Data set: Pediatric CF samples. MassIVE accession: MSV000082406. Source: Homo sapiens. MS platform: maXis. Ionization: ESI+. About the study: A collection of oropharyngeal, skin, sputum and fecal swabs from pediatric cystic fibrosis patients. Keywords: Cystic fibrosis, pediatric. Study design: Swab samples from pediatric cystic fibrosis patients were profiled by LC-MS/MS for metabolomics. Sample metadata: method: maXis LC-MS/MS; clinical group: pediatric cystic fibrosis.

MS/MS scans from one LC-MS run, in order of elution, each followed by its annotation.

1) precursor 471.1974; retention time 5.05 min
strong (>30%): 261.109 [C13H18NaO4+]
medium (5-30%): 149.060 [C9H9O2+] 163.083 233.075 259.093 [C13H16NaO4+] 262.111
weak (<5%): 139.073 [C6H12NaO2+] 235.125 251.050 357.236
Annotation?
Composition C24H32NaO8+; not identified further.

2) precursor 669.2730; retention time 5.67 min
strong (>30%): 337.103 338.107 353.099 354.102 609.250 [C34H37F2NO7+•] 669.276 [C36H40F3N2O7+ precursor]
medium (5-30%): 149.060 [C6H10FO3+] 227.145 [C10H21F2O3+] 429.182 489.197 491.223 549.233 550.225 610.254 611.258
weak (<5%): 131.085 [C10H11+] 209.138 [C9H21O5+] 347.186 369.159 611.214
Identity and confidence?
Best formula C36H39F3N2O7 as [M+H]+; not identified further.

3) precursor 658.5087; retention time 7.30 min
strong (>30%): 89.061 133.086 [C6H13O3+] 177.113 [C11H15NO+•] 365.134
medium (5-30%): 113.132 [C8H17+] 221.138 [C10H21O5+] 261.112 [C15H17O4+] 265.166 283.182 315.287 [C19H39O3+] 317.215 319.224 366.136 381.127 423.195 459.280 [C20H43O11+] 641.479 [C33H69O11+ (loss of NH3)] 642.482 655.368 655.401 656.385 658.509 [C33H72NO11+ precursor]
What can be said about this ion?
Composition C33H72NO11+; not identified further.

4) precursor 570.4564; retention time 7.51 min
strong (>30%): 89.060 [C4H9O2+] 133.085 [C6H13O3+] 177.112 [C8H17O4+]
medium (5-30%): 85.103 97.103 111.117 [C8H15+] 113.134 134.089 178.116 195.122 [C8H19O5+] 221.139 239.151 271.262 [C17H35O2+] 283.170 315.290 327.201 [C14H31O8+] 371.226 [C16H35O9+] 372.233 553.429 [C29H61O9+ (loss of NH3)] 554.432 570.451 [C29H64NO9+ precursor]
weak (<5%): 117.092
What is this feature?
C29H64NO9+; most likely C29H60O9 as [M+NH4]+. No structure assigned.
Structure candidates for C29H60O9 [M+NH4]+, most likely first: CCCCCCCCCCCCCOCCOCCOCCOCCOCCOCCOCCOCCO (0.33); CC(C)CCCCCCCCCCOCCOCCOCCOCCOCCOCCOCCOCCO (0.07); something else (0.60)

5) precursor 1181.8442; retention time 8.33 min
strong (>30%): 411.361 [C29H47O+] 412.365 591.424
medium (5-30%): 429.370 [C29H49O2+] 430.375 592.427
weak (<5%): 413.368 593.433
Annotation?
Composition C70H117O14+; not identified further. Class: Steroids and steroid derivatives.

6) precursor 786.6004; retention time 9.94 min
strong (>30%): 184.072 [C5H15NO4P+]
medium (5-30%): 117.091 [C6H13O2+] 171.140 175.130 177.110 185.077 215.142 [C15H19O+] 309.281 387.220 389.246 [C27H33O2+] 448.295 563.369 [C29H56O8P+] 606.535 624.553 [C38H74NO5+] 625.560 679.458 738.500 783.448 783.530 783.598 784.464 784.611
What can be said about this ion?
Fragments are those of a phosphatidylcholine. Mass fits PC 36:2, C44H84NO8P, as [M+H]+. Only the total of carbons and double bonds is known.

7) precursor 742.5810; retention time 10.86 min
strong (>30%): 262.252 [C18H32N+] 309.277 [C20H37O2+] 544.506 [C36H66NO2+]
medium (5-30%): 245.223 250.250 263.254 280.264 [C18H34NO+] 545.509 546.519 562.521 563.519 [C40H67O+] 724.570 [C42H78NO8+ (loss of H2O)] 740.567
weak (<5%): 532.506 [C35H66NO2+] 740.604 742.580 [C42H80NO9+ precursor]
What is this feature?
C42H80NO9+; most likely C42H79NO9 as [M+H]+. No structure assigned. Class: Sphingolipids.

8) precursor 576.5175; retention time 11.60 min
strong (>30%): 227.199 [C14H27O2+]
medium (5-30%): 228.204 291.195
Best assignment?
C33H70NO6+; most likely C33H66O6 as [M+NH4]+. No structure assigned. Class: Fatty Acyls.
Structure candidates for C33H66O6 [M+NH4]+, most likely first: 2-[2-[2-(2-tridecoxyethoxy)ethoxy]ethoxy]ethyl dodecanoate, CCCCCCCCCCCCCOCCOCCOCCOCCOC(=O)CCCCCCCCCCC (0.51); something else (0.49)

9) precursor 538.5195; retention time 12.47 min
strong (>30%): 264.267 [C18H34N+]
medium (5-30%): 252.263 253.268 265.274 282.277 [C18H36NO+] 283.166
weak (<5%): 282.095
Identity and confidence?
Level 3: Cer 18:1;O2/16:0 | C34H67NO3 | [M+H]+.
